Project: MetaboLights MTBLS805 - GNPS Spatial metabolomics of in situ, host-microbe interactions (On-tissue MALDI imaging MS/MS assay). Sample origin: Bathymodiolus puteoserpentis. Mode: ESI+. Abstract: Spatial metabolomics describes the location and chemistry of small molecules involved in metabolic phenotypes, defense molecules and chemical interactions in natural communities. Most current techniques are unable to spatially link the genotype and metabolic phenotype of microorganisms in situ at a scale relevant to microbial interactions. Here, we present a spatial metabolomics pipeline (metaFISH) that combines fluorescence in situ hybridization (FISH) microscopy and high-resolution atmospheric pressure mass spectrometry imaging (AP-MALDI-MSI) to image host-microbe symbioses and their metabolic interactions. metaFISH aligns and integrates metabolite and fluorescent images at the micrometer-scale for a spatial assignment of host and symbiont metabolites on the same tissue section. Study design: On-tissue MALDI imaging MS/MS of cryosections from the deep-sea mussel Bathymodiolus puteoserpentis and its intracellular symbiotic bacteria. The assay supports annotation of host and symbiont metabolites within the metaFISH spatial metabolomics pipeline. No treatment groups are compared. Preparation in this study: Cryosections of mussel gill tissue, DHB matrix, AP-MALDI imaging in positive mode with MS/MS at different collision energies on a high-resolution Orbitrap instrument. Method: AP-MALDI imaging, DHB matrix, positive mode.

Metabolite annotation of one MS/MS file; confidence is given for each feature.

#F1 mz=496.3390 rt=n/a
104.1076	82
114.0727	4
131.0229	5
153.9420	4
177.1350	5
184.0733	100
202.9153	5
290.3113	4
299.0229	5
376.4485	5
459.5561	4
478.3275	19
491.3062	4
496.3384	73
Level 3: LPC 16:0 | C24H50NO7P | [M+H]+.
Annotated peaks: 496.3384: C24H51NO7P+ (precursor); 184.0733: C5H15NO4P+; 104.1076: C5H14NO+

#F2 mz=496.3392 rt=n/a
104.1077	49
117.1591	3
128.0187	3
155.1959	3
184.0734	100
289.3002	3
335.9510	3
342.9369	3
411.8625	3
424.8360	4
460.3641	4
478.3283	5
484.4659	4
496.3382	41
LPC 16:0, C24H50NO7P, [M+H]+; lysophosphatidylcholine by its class-specific fragments.
Annotated peaks: 496.3382: C24H51NO7P+ (precursor); 478.3283: C24H49NO6P+ loss of H2O; 184.0734: C5H15NO4P+; 104.1077: C5H14NO+

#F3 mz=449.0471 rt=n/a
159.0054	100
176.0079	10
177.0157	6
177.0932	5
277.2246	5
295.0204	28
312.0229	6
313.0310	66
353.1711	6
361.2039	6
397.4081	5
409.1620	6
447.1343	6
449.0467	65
Ion C21H14NaO10+, likely [M+Na]+ of C21H14O10; structure open. Likely class: Depsides and depsidones. (p = 0.93).
Annotated peaks: 449.0467: C21H14NaO10+ (precursor); 313.0310: C14H10NaO7+ loss of C7H4O3; 295.0204: C14H8NaO6+ loss of C7H6O4; 177.0157: C7H6NaO4+; 176.0079: C7H5NaO4+•; 159.0054: C7H4NaO3+

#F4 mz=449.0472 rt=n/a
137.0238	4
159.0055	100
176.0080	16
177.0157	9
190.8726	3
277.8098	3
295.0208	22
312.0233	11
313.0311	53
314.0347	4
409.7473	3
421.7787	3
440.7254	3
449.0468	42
Ion C21H14NaO10+, likely [M+Na]+ of C21H14O10; structure open. Likely class: Depsides and depsidones. (p = 0.95).
Annotated peaks: 449.0468: C21H14NaO10+ (precursor); 313.0311: C14H10NaO7+ loss of C7H4O3; 312.0233: C14H9NaO7+•; 295.0208: C14H8NaO6+ loss of C7H6O4; 177.0157: C7H6NaO4+; 176.0080: C7H5NaO4+•; 159.0055: C7H4NaO3+

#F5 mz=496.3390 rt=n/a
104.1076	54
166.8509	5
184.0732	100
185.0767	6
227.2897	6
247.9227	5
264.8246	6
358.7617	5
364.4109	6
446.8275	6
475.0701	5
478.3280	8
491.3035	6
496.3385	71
Level 3: LPC 16:0 | C24H50NO7P | [M+H]+.
Annotated peaks: 496.3385: C24H51NO7P+ (precursor); 478.3280: C24H49NO6P+ loss of H2O; 184.0732: C5H15NO4P+; 104.1076: C5H14NO+

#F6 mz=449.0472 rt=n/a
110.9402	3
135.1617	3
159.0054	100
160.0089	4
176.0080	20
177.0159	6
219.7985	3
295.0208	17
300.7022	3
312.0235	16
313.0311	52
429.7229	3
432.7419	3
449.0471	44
Ion C21H14NaO10+, likely [M+Na]+ of C21H14O10; structure open. Likely class: Depsides and depsidones. (p = 0.96).
Annotated peaks: 449.0471: C21H14NaO10+ (precursor); 313.0311: C14H10NaO7+ loss of C7H4O3; 312.0235: C14H9NaO7+•; 295.0208: C14H8NaO6+ loss of C7H6O4; 177.0159: C7H6NaO4+; 176.0080: C7H5NaO4+•; 159.0054: C7H4NaO3+

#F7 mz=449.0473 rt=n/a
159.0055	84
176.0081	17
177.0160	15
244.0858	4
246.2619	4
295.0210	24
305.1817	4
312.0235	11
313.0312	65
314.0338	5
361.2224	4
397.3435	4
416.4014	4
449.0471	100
Ion C21H14NaO10+, likely [M+Na]+ of C21H14O10; structure open. Likely class: Depsides and depsidones. (p = 0.95).
Annotated peaks: 449.0471: C21H14NaO10+ (precursor); 313.0312: C14H10NaO7+ loss of C7H4O3; 312.0235: C14H9NaO7+•; 295.0210: C14H8NaO6+ loss of C7H6O4; 177.0160: C7H6NaO4+; 176.0081: C7H5NaO4+•; 159.0055: C7H4NaO3+

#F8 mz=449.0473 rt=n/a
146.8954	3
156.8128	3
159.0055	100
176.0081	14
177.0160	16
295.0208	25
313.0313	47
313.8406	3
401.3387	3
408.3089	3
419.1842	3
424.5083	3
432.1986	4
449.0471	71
Ion C21H14NaO10+, likely [M+Na]+ of C21H14O10; structure open. Likely class: Depsides and depsidones. (p = 0.96).
Annotated peaks: 449.0471: C21H14NaO10+ (precursor); 313.0313: C14H10NaO7+ loss of C7H4O3; 295.0208: C14H8NaO6+ loss of C7H6O4; 177.0160: C7H6NaO4+; 176.0081: C7H5NaO4+•; 159.0055: C7H4NaO3+

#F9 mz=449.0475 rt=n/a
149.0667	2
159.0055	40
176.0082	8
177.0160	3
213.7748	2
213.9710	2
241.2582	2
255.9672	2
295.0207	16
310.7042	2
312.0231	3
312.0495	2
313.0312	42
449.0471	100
Ion C21H14NaO10+, likely [M+Na]+ of C21H14O10; structure open. Likely class: Depsides and depsidones. (p = 0.95).
Annotated peaks: 449.0471: C21H14NaO10+ (precursor); 313.0312: C14H10NaO7+ loss of C7H4O3; 295.0207: C14H8NaO6+ loss of C7H6O4; 177.0160: C7H6NaO4+; 176.0082: C7H5NaO4+•; 159.0055: C7H4NaO3+

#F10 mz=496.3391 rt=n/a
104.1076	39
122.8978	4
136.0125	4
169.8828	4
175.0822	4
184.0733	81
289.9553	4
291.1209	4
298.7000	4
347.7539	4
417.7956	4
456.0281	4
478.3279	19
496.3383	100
Fragments are those of a lysophosphatidylcholine. Mass fits LPC 16:0, C24H50NO7P, as [M+H]+.
Annotated peaks: 496.3383: C24H51NO7P+ (precursor); 478.3279: C24H49NO6P+ loss of H2O; 184.0733: C5H15NO4P+; 104.1076: C5H14NO+

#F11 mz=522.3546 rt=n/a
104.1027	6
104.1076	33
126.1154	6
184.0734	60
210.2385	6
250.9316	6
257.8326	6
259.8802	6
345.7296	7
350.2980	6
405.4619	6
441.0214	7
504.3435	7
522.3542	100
Level 3: LPC 18:1 | C26H52NO7P | [M+H]+. The chain is known only by its carbons and double bonds.
Annotated peaks: 522.3542: C26H53NO7P+ (precursor); 504.3435: C26H51NO6P+ loss of H2O; 184.0734: C5H15NO4P+; 104.1076: C5H14NO+

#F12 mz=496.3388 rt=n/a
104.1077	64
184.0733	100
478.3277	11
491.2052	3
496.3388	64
lysophosphatidylcholine; LPC 16:0; C24H50NO7P; [M+H]+.
Annotated peaks: 496.3388: C24H51NO7P+ (precursor); 184.0733: C5H15NO4P+; 104.1077: C5H14NO+

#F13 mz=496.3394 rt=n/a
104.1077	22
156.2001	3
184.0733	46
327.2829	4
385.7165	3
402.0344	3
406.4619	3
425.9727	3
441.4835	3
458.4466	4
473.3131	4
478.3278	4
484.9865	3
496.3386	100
[M+H]+ of LPC 16:0, C24H50NO7P (rule-based lipid annotation).
Annotated peaks: 496.3386: C24H51NO7P+ (precursor); 184.0733: C5H15NO4P+; 104.1077: C5H14NO+

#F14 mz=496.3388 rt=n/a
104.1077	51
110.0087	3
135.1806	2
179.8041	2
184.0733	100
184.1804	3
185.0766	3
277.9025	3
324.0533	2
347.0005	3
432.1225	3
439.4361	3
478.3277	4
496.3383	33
[M+H]+ of LPC 16:0, C24H50NO7P (rule-based lipid annotation).
Annotated peaks: 496.3383: C24H51NO7P+ (precursor); 184.0733: C5H15NO4P+; 104.1077: C5H14NO+

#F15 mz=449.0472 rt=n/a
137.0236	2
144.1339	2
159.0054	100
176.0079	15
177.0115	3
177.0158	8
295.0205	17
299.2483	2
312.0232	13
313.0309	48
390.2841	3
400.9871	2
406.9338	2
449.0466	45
Ion C21H14NaO10+, likely [M+Na]+ of C21H14O10; structure open. Likely class: Depsides and depsidones. (p = 0.97).
Annotated peaks: 449.0466: C21H14NaO10+ (precursor); 313.0309: C14H10NaO7+ loss of C7H4O3; 312.0232: C14H9NaO7+•; 295.0205: C14H8NaO6+ loss of C7H6O4; 177.0158: C7H6NaO4+; 176.0079: C7H5NaO4+•; 159.0054: C7H4NaO3+
